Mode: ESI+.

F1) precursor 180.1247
strong (>30%): 95.0605 [C5H7N2+ (C3H7N3 lost)] 137.0826 [C6H9N4+ (C2H5N lost)] 139.0983 [C6H11N4+ (C2H3N lost)] 180.1245 [C8H14N5+ precursor]
medium (5-30%): 70.0654 [C4H8N+] 97.0761 [C5H9N2+ (C3H5N3 lost)] 110.0714 [C5H8N3+ (C3H6N2 lost)] 112.0870 [C5H10N3+ (C3H4N2 lost)] 116.9721 122.0714 [C6H8N3+ (C2H6N2 lost)] 123.0806 138.0859 138.1028 [C7H12N3+ (CH2N2 lost)] 139.9882
-> Composition C8H14N5+; not identified further. It comes off at 436 s.

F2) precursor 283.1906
strong (>30%): 195.1386 [C12H19O2+ (C4H8O2 lost)]
medium (5-30%): 57.0703 [C4H9+] 80.9480 95.0856 [C7H11+] 109.1013 [C8H13+] 135.0806 [C9H11O+] 137.0962 [C9H13O+] 139.0756 [C8H11O2+] 149.1328 [C11H17+] 151.1485 [C11H19+] 167.1434 [C11H19O+] 196.1415 237.1486 [C14H21O3+ (C2H6O lost)] 283.1902 [C16H27O4+ precursor]
-> Likely formula C16H26O4 ([M+H]+, ion C16H27O4+). It comes off at 310 s.

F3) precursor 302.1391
strong (>30%): 201.0553 [C12H9O3+] 302.1392 [C17H20NO4+ precursor]
medium (5-30%): 85.0286 [C4H5O2+] 135.0446 [C8H7O2+] 202.0588
weak (<5%): 84.0811 90.9768 97.0649 [C6H9O+] 99.0443 143.0497 169.0863 [C9H13O3+] 171.0441 [C11H7O2+] 173.0602 [C11H9O2+] 267.1609
-> Composition C17H20NO4+; not identified further. It comes off at 216 s.

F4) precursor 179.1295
strong (>30%): 137.0826 [C6H9N4+ (C3H6 lost)]
medium (5-30%): 68.0499 [C4H6N+] 95.0605 [C5H7N2+ (C4H8N2 lost)] 96.0557 [C4H6N3+ (C5H9N lost)] 97.0761 [C5H9N2+ (C4H6N2 lost)] 110.0715 [C5H8N3+ (C4H7N lost)] 112.0871 [C5H10N3+ (C4H5N lost)] 116.9723 136.0875 [C7H10N3+ (C2H5N lost)] 138.0860 138.1030 [C7H12N3+ (C2H3N lost)] 139.0982 [C6H11N4+ (C3H4 lost)] 161.0821 179.1295 [C9H15N4+ precursor]
-> Composition C9H15N4+; not identified further. It comes off at 438 s.

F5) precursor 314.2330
strong (>30%): 85.0286 [C4H5O2+] 314.2329 [C17H32NO4+ precursor]
medium (5-30%): 57.0340 [C3H5O+] 60.0813 [C3H10N+] 64.9779 90.9766 97.0649 [C6H9O+] 129.1381 144.1021 [C7H14NO2+] 184.1273 191.0832 275.2937
weak (<5%): 51.0073 [H3O3+]
-> Composition C17H32NO4+; not identified further. Likely class: Fatty Acyls. It comes off at 233 s.

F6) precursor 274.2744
strong (>30%): 274.2742 [C16H36NO2+ precursor]
medium (5-30%): 70.0656 [C4H8N+] 88.0758 [C4H10NO+] 90.9767 106.0865 [C4H12NO2+]
weak (<5%): 57.0704 [C4H9+] 101.9179 123.1625 138.9901 218.9631 232.1144 247.2769 254.9972 256.2632 [C16H34NO+ (H2O lost)]
-> Composition C16H36NO2+; not identified further. It comes off at 363 s.
Chance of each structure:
  Palmitic acid, CCCCCCCCCCCCCCCC(=O)O as [M+NH4]+, p=0.30
  Lauryldiethanolamine, CCCCCCCCCCCCN(CCO)CCO as [M+H]+, p=0.25
  something else, p=0.45

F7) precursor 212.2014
strong (>30%): 212.2013 [C13H26NO+ precursor]
medium (5-30%): 83.0858 [C6H11+] 88.0758 [C4H10NO+] 170.1541 [C10H20NO+ (C3H6 lost)]
weak (<5%): 55.0547 [C4H7+] 69.0702 [C5H9+] 72.0447 [C3H6NO+] 73.0399 82.9451 88.9528 97.1013 [C7H13+] 121.1014 137.1331 [C10H17+ (C3H9NO lost)] 149.9406
-> Likely formula C13H25NO ([M+H]+, ion C13H26NO+). It comes off at 269 s.
Chance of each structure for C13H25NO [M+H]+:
  N-Ethyl-4-menthane-3-carboxamide, CCNC(=O)C1CC(C)CCC1C(C)C, p=0.21
  something else, p=0.79

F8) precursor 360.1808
strong (>30%): 105.0337 [C7H5O+] 163.0755 [C10H11O2+]
medium (5-30%): 164.0793
weak (<5%): 57.0704 59.0602 63.9422 67.0513 102.0052 126.1608 175.8073 176.8022 193.8781 306.1707 339.3332
-> Composition C20H26NO5+; not identified further. Another ion of the same compound would help confirm this. It comes off at 337 s.

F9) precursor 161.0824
strong (>30%): 80.0371 [C4H4N2+•] 120.0559 [C6H6N3+ (C2H3N lost)] 121.0637 [C6H7N3+•] 122.0715 [C6H8N3+ (C2HN lost)] 161.0824 [C8H9N4+ precursor]
medium (5-30%): 54.0344 [C3H4N+] 79.0293 [C4H3N2+ (C4H6N2 lost)] 81.0449 [C4H5N2+ (C4H4N2 lost)] 82.0527 93.0448 [C5H5N2+ (C3H4N2 lost)] 123.0793 134.0717 [C7H8N3+ (HCN lost)] 136.0874 138.0666
-> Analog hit: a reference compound | CCc1noc(C2CN=CNC2)n1 | [M+H-H2O]+ | delta -2.0157 | -H2. Ion formula C8H9N4+. The formula is firmer than the structure. It comes off at 479 s.

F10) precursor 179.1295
strong (>30%): 137.0826 [C6H9N4+ (C3H6 lost)]
medium (5-30%): 95.0605 [C5H7N2+ (C4H8N2 lost)] 97.0762 [C5H9N2+ (C4H6N2 lost)] 110.0714 [C5H8N3+ (C4H7N lost)] 111.0920 [C6H11N2+ (C3H4N2 lost)] 112.0871 [C5H10N3+ (C4H5N lost)] 116.9722 136.0874 [C7H10N3+ (C2H5N lost)] 138.0860 138.1030 [C7H12N3+ (C2H3N lost)] 139.0984 [C6H11N4+ (C3H4 lost)] 161.0824 162.1027 [C9H12N3+ (NH3 lost)] 179.1294 [C9H15N4+ precursor]
-> Composition C9H15N4+; not identified further. It comes off at 468 s.

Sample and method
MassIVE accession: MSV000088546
